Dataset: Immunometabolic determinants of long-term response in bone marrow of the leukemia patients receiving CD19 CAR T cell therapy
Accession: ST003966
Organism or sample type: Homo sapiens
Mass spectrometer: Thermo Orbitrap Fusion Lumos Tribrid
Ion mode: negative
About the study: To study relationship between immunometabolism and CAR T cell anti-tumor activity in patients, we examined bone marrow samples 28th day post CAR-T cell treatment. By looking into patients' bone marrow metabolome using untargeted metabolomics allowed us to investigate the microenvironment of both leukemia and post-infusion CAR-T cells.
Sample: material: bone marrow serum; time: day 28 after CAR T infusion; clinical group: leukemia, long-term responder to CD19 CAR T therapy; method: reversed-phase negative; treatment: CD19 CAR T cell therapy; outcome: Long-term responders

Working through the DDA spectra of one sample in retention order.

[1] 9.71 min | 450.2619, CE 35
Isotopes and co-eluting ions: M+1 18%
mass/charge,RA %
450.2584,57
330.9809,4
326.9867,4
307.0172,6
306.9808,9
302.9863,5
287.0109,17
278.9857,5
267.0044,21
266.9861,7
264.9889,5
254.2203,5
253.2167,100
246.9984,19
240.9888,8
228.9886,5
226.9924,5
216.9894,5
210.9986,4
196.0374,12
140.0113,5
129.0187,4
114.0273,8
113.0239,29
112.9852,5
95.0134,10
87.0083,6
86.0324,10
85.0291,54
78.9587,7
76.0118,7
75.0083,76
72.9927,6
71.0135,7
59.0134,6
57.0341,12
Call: Lipid: LPE 16:1 (C21H42NO7P, [M-H]-). The chain is known only by its carbons and double bonds.
Peak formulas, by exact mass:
  m/z 450.2584 C21H41NO7P- (precursor)
  m/z 253.2167 C16H29O2-
  m/z 216.9894 C7H6O6P-
  m/z 196.0374 C5H11NO5P-
  m/z 140.0113 C2H7NO4P-
  m/z 129.0187 C5H5O4-
  m/z 113.0239 C5H5O3-
  m/z 95.0134 C5H3O2-
  m/z 87.0083 C3H3O3-
  m/z 85.0291 C4H5O2-
  m/z 78.9587 O3P-
  m/z 75.0083 C2H3O3-
  m/z 72.9927 C2HO3-
  m/z 71.0135 C3H3O2-
  m/z 59.0134 C2H3O2-
  m/z 57.0341 C3H5O-

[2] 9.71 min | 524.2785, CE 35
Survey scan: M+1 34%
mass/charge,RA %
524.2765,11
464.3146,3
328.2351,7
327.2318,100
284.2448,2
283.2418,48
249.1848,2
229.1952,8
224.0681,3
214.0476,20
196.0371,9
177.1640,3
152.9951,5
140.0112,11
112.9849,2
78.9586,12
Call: LPE 22:6, C27H44NO7P, [M-H]-; lysophosphatidylethanolamine by its class-specific fragments.
Peak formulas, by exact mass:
  m/z 524.2765 C27H43NO7P- (precursor)
  m/z 327.2318 C22H31O2-
  m/z 283.2418 C21H31-
  m/z 229.1952 C17H25-
  m/z 214.0476 C5H13NO6P-
  m/z 196.0371 C5H11NO5P-
  m/z 152.9951 C3H6O5P-
  m/z 140.0112 C2H7NO4P-
  m/z 78.9586 O3P-

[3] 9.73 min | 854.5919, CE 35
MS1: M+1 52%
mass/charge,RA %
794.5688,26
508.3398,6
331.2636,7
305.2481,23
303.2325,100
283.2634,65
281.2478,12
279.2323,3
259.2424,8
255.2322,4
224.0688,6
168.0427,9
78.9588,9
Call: PC 18:0_20:4, C46H84NO8P, [M+HCOO]-; phosphatidylcholine by its class-specific fragments. Double-bond positions are not determined.
Peak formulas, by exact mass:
  m/z 283.2634 C18H35O2-
  m/z 281.2478 C18H33O2-
  m/z 259.2424 C19H31-
  m/z 255.2322 C16H31O2-
  m/z 224.0688 C7H15NO5P-
  m/z 168.0427 C4H11NO4P-
  m/z 78.9588 O3P-

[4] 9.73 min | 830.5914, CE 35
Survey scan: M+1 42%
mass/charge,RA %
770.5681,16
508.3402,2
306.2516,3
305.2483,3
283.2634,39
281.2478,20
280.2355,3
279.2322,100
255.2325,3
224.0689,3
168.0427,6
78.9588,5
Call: PC 36:2, C44H84NO8P, [M+HCOO]-; phosphatidylcholine by its class-specific fragments. Only the total of carbons and double bonds is known.
Peak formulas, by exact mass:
  m/z 770.5681 C43H81NO8P- (C2H4O2 lost)
  m/z 283.2634 C18H35O2-
  m/z 281.2478 C18H33O2-
  m/z 279.2322 C18H31O2-
  m/z 168.0427 C4H11NO4P-
  m/z 78.9588 O3P-

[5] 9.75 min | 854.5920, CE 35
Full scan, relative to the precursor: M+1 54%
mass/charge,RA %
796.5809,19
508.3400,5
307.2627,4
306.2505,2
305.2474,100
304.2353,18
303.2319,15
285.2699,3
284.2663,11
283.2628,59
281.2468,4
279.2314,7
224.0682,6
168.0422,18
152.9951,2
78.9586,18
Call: Likely formula C46H84NO8P ([M+HCOO]-, ion C47H85NO10P-). Class: Glycerophospholipids. Estimated probability 0.97.
Peak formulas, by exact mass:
  m/z 796.5809 C45H83NO8P- (C2H2O2 lost)
  m/z 307.2627 C20H35O2-
  m/z 305.2474 C20H33O2-
  m/z 303.2319 C20H31O2-
  m/z 283.2628 C18H35O2-
  m/z 281.2468 C18H33O2-
  m/z 279.2314 C18H31O2-
  m/z 224.0682 C7H15NO5P-
  m/z 168.0422 C4H11NO4P-
  m/z 78.9586 O3P-
